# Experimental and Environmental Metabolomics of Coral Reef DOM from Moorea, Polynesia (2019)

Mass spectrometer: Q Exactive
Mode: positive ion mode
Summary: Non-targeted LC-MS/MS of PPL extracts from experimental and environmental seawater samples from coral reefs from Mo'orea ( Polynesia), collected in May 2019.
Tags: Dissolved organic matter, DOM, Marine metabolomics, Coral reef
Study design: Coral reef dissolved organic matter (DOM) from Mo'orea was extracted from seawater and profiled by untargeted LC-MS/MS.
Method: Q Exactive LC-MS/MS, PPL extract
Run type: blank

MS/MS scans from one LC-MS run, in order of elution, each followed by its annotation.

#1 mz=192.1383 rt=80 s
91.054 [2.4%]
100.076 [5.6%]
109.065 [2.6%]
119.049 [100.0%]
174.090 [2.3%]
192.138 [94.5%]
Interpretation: Ion formula C12H18NO+; adduct and structure open. Likely class: Benzene and substituted derivatives.
Annotated peaks: 100.076 C5H10NO+; 119.049 C8H7O+; 192.138 C12H18NO+ (precursor)

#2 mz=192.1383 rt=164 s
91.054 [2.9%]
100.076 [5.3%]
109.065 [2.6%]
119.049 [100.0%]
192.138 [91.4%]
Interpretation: Level 2: DEET | C12H17NO | [M+H]+ | CCN(CC)C(=O)c1cccc(C)c1.
Annotated peaks: 91.054 C7H7+ from *c1cccc(C)c1; 100.076 C5H10NO+ from *C(=O)N(CC)CC; 109.065 C7H9O+; 119.049 C8H7O+ from *C(=O)c1cccc(C)c1; 192.138 C12H18NO+ (precursor)

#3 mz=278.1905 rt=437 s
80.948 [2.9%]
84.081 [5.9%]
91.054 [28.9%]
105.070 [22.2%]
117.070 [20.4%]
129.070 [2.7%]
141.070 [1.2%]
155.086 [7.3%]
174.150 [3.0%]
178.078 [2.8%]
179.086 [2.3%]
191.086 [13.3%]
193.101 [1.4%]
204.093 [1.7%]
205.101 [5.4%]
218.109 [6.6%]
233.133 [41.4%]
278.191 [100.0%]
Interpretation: Putatively Amitriptyline (C20H23N, [M+H]+): CN(C)CCC=C1c2ccccc2CCc2ccccc21 Isomers are not excluded.
Annotated peaks: 84.081 C5H10N+; 91.054 C7H7+ benzyl/tropylium; 105.070 C8H9+; 117.070 C9H9+; 129.070 C10H9+; 141.070 C11H9+; 155.086 C12H11+; 179.086 C14H11+; 191.086 C15H11+; 193.101 C15H13+; 205.101 C16H13+ from *C=C1c2ccccc2CCc2ccccc21; 218.109 C17H14+•; 233.133 C18H17+; 278.191 C20H24N+ (precursor)

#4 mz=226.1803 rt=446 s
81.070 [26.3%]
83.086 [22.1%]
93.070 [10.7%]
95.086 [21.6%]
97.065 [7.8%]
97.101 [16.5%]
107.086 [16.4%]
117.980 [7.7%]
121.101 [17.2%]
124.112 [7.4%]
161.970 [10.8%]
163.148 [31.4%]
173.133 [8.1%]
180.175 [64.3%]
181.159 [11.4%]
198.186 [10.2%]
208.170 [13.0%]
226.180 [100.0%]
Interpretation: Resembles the [M+H-H2O]+ spectrum of Brassylic acid (O=C(O)CCCCCCCCCCCC(=O)O, m/z 227.1642); the precursor differs by +HN -O. That gives C13H24NO2+. The scaffold is a hypothesis.
Annotated peaks: 81.070 C6H9+; 83.086 C6H11+; 93.070 C7H9+; 95.086 C7H11+; 97.065 C6H9O+; 97.101 C7H13+; 107.086 C8H11+; 121.101 C9H13+; 124.112 C8H14N+; 163.148 C12H19+; 173.133 C13H17+; 180.175 C12H22N+; 181.159 C12H21O+; 208.170 C13H22NO+; 226.180 C13H24NO2+ (precursor)

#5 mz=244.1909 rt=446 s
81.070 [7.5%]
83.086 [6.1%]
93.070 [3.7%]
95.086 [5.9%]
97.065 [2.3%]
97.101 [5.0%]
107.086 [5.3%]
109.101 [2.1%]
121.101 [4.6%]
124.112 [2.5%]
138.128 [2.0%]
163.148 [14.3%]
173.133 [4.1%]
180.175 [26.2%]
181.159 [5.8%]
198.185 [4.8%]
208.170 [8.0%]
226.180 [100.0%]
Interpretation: Ion C13H26NO3+, likely [M+H]+ of C13H25NO3; structure open.
Annotated peaks: 81.070 C6H9+; 83.086 C6H11+; 95.086 C7H11+; 97.101 C7H13+; 107.086 C8H11+; 121.101 C9H13+; 163.148 C12H19+; 173.133 C13H17+; 180.175 C12H22N+; 181.159 C12H21O+; 198.185 C12H24NO+; 208.170 C13H22NO+; 226.180 C13H24NO2+
Candidates for C13H25NO3 [M+H]+, with the chance of each: 13-amino-13-oxotridecanoic acid, NC(=O)CCCCCCCCCCCC(=O)O (in silico) (21%); none of these (79%)

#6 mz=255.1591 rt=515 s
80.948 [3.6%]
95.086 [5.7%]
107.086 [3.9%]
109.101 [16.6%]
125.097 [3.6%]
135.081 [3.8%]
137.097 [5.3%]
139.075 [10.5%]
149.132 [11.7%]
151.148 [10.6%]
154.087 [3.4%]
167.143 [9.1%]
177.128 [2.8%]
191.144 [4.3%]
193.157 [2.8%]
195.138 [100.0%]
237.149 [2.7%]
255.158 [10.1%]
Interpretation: Ion formula C14H23O4+; adduct and structure open.
Annotated peaks: 95.086 C7H11+; 109.101 C8H13+; 137.097 C9H13O+; 139.075 C8H11O2+; 149.132 C11H17+; 151.148 C11H19+; 167.143 C11H19O+; 195.138 C12H19O2+; 255.158 C14H23O4+ (precursor)

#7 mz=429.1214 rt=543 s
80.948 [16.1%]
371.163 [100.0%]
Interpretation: Unknown.

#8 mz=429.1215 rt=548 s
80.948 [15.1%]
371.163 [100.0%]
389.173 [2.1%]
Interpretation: Unassigned.

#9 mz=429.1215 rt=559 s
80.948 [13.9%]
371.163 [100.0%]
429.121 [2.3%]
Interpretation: Not annotated.

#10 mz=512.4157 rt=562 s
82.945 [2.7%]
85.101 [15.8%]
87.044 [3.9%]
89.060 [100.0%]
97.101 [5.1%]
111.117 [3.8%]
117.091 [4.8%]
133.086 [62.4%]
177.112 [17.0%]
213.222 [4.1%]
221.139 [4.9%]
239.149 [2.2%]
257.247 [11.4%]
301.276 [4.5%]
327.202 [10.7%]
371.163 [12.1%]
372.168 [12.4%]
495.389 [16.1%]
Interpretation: Ion formula C26H58NO8+; adduct and structure open.
Annotated peaks: 85.101 C6H13+; 89.060 C4H9O2+; 97.101 C7H13+; 117.091 C6H13O2+; 133.086 C6H13O3+; 177.112 C8H17O4+; 213.222 C14H29O+; 221.139 C10H21O5+; 257.247 C16H33O2+; 327.202 C14H31O8+; 495.389 C26H55O8+

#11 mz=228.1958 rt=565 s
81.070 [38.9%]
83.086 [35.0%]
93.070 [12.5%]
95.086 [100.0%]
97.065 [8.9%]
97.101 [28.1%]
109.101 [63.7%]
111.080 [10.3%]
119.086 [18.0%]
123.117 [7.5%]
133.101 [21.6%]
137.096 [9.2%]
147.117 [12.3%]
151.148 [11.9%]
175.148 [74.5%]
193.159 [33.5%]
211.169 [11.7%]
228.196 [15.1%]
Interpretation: Ion formula C13H26NO2+; adduct and structure open. Likely class: Fatty Acyls.
Annotated peaks: 81.070 C6H9+; 83.086 C6H11+; 93.070 C7H9+; 95.086 C7H11+; 97.065 C6H9O+; 97.101 C7H13+; 109.101 C8H13+; 111.080 C7H11O+; 119.086 C9H11+; 123.117 C9H15+; 133.101 C10H13+; 147.117 C11H15+; 151.148 C11H19+; 175.148 C13H19+; 193.159 C13H21O+; 211.169 C13H23O2+; 228.196 C13H26NO2+ (precursor)

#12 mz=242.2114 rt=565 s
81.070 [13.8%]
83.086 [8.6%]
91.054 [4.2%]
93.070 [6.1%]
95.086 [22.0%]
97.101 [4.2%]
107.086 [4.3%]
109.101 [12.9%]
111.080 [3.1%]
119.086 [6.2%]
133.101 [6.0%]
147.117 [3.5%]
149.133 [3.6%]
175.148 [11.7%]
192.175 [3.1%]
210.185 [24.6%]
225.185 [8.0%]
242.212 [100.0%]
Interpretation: Ion formula C14H28NO2+; adduct and structure open.
Annotated peaks: 81.070 C6H9+; 83.086 C6H11+; 91.054 C7H7+; 93.070 C7H9+; 95.086 C7H11+; 97.101 C7H13+; 107.086 C8H11+; 109.101 C8H13+; 111.080 C7H11O+; 119.086 C9H11+; 133.101 C10H13+; 147.117 C11H15+; 149.133 C11H17+; 175.148 C13H19+; 192.175 C13H22N+; 210.185 C13H24NO+; 225.185 C14H25O2+; 242.212 C14H28NO2+ (precursor)

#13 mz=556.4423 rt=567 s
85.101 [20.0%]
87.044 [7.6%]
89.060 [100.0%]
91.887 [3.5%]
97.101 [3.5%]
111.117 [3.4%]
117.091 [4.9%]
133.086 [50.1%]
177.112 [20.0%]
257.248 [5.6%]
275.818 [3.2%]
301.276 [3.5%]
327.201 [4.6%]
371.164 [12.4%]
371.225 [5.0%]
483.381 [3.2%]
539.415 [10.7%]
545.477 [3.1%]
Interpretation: Ion formula C28H62NO9+; adduct and structure open.
Annotated peaks: 85.101 C6H13+; 87.044 C4H7O2+; 89.060 C4H9O2+; 117.091 C6H13O2+; 133.086 C6H13O3+; 177.112 C8H17O4+; 257.248 C16H33O2+; 327.201 C14H31O8+; 539.415 C28H59O9+

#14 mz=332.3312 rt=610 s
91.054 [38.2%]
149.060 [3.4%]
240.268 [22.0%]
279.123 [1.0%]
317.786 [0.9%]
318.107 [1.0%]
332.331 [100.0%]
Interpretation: Ion formula C23H42N+; adduct and structure open. Likely class: Benzene and substituted derivatives.
Annotated peaks: 91.054 C7H7+; 240.268 C16H34N+; 332.331 C23H42N+ (precursor)

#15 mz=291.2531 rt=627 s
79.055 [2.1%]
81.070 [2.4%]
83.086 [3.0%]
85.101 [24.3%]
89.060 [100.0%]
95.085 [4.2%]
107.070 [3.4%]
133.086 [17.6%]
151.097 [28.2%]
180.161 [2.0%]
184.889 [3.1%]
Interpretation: Ion formula C16H35O4+; adduct and structure open.
Annotated peaks: 85.101 C6H13+; 95.085 C7H11+; 151.097 C6H15O4+

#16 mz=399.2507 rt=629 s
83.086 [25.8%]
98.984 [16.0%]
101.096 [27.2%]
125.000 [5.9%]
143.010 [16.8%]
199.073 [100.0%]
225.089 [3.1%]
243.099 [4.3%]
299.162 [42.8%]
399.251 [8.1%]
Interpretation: [M+H]+, C18H39O7P, CCCCOCCOP(=O)(OCCOCCCC)OCCOCCCC, Tri(butoxyethyl)phosphate [level 2].
Annotated peaks: 83.086 C6H11+; 98.984 H4O4P+; 101.096 C6H13O+ from *CCOCCCC; 125.000 C2H6O4P+; 143.010 C2H8O5P+; 199.073 C6H16O5P+; 225.089 C8H18O5P+; 243.099 C8H20O6P+; 299.162 C12H28O6P+ from *OP(=O)(OCCOCCCC)OCCOCCCC; 399.251 C18H40O7P+ (precursor)

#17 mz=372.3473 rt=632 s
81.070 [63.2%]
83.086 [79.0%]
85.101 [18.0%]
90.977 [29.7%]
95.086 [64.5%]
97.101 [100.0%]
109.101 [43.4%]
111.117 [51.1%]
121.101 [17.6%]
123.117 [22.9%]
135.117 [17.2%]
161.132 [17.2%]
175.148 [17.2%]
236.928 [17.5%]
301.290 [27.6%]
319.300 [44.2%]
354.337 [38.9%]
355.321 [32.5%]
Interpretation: Ion formula C22H46NO3+; adduct and structure open.
Annotated peaks: 81.070 C6H9+; 83.086 C6H11+; 85.101 C6H13+; 95.086 C7H11+; 97.101 C7H13+; 109.101 C8H13+; 111.117 C8H15+; 121.101 C9H13+; 123.117 C9H15+; 135.117 C10H15+; 161.132 C12H17+; 175.148 C13H19+; 301.290 C22H37+; 319.300 C22H39O+; 354.337 C22H44NO2+; 355.321 C22H43O3+

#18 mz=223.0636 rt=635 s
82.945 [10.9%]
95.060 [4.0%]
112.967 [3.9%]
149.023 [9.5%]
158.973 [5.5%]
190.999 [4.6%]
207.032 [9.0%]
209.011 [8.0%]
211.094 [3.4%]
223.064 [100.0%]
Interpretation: Unknown.

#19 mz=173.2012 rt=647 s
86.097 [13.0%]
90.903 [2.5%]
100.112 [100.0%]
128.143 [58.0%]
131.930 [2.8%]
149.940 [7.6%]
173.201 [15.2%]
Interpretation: Ion C10H25N2+, likely [M+H]+ of C10H24N2; structure open.
Annotated peaks: 86.097 C5H12N+; 100.112 C6H14N+; 128.143 C8H18N+; 173.201 C10H25N2+ (precursor)

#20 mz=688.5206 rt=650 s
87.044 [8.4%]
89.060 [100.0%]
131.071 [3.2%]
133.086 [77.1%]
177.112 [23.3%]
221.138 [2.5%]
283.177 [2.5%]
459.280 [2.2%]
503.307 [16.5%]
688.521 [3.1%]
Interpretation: Level 3: related to the [M+NH4]+ ion of Polidocanol, CCCCCCCCCCCCOCCOCCOCCOCCOCCOCCOCCOCCOCCO, with +C4H8O2 (+88.0524 Da). So [M+NH4]+ of C34H70O12. The formula is firmer than the structure.
Annotated peaks: 87.044 C4H7O2+; 89.060 C4H9O2+; 131.071 C6H11O3+; 133.086 C6H13O3+; 177.112 C8H17O4+; 221.138 C10H21O5+; 283.177 C12H27O7+; 459.280 C20H43O11+; 503.307 C22H47O12+; 688.521 C34H74NO12+ (precursor)
